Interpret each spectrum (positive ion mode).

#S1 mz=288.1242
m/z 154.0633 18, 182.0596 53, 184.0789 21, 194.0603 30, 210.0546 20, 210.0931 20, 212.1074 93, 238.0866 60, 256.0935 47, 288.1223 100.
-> C16H18NO4+; most likely C16H17NO4 as [M+H]+. No structure assigned. Estimated probability 0.93. Retention time: 2.6 min.
Peak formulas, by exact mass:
  154.0633 C8H10O3+•
  182.0596 C12H8NO+ (C4H10O3 lost)
  194.0603 C13H8NO+ (C3H10O3 lost)
  210.0546 C13H8NO2+ (C3H10O2 lost)
  210.0931 C14H12NO+ (C2H6O3 lost)
  212.1074 C14H14NO+ (C2H4O3 lost)
  238.0866 C15H12NO2+ (CH6O2 lost)
  288.1223 C16H18NO4+ (precursor)

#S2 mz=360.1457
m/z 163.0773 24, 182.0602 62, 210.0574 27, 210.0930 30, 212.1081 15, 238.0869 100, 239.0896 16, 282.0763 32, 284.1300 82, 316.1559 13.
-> C19H22NO6+; most likely C19H21NO6 as [M+H]+. No structure assigned. Estimated probability 0.95. Retention time: 2.8 min.
Peak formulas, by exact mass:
  182.0602 C12H8NO+ (C7H14O5 lost)
  210.0930 C14H12NO+ (C5H10O5 lost)
  212.1081 C14H14NO+ (C5H8O5 lost)
  238.0869 C15H12NO2+ (C4H10O4 lost)
  282.0763 C16H12NO4+ (C3H10O2 lost)
  284.1300 C17H18NO3+ (C2H4O3 lost)
  316.1559 C18H22NO4+ (CO2 lost)

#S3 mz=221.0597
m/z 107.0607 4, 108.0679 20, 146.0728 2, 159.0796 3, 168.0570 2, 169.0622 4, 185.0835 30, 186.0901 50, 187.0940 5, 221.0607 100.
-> C10H10ClN4+; most likely C10H9ClN4 as [M+H]+. No structure assigned. Estimated probability 0.94. Retention time: 2.5 min.
Peak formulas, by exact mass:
  107.0607 C6H7N2+ (C4H3ClN2 lost)
  108.0679 C6H8N2+•
  185.0835 C10H9N4+ (HCl lost)
  186.0901 C10H10N4+•
  221.0607 C10H10ClN4+ (precursor)
Candidates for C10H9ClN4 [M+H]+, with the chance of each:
  4-N-(6-chloropyridazin-3-yl)benzene-1,4-diamine, Nc1ccc(Nc2ccc(Cl)nn2)cc1: 0.29
  4-N-(5-chloropyrimidin-2-yl)benzene-1,4-diamine, Nc1ccc(Nc2ncc(Cl)cn2)cc1: 0.04
  Nc1ccc(Nc2nccc(Cl)n2)cc1 (in silico): 0.03
  none of these: 0.64

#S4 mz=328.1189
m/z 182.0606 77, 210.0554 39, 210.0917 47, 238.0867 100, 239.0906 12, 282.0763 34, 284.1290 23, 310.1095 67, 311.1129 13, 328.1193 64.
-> C18H18NO5+; most likely C18H17NO5 as [M+H]+. No structure assigned. Estimated probability 0.92. Retention time: 2.7 min.
Peak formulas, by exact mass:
  182.0606 C12H8NO+ (C6H10O4 lost)
  210.0554 C13H8NO2+ (C5H10O3 lost)
  210.0917 C14H12NO+ (C4H6O4 lost)
  238.0867 C15H12NO2+ (C3H6O3 lost)
  282.0763 C16H12NO4+ (C2H6O lost)
  284.1290 C17H18NO3+ (CO2 lost)
  310.1095 C18H16NO4+ (H2O lost)
  328.1193 C18H18NO5+ (precursor)

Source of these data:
MS platform: maXis
Run type: pooled QC
Dataset: CMI - UVA Fecal Metabolomics 10.11.2018
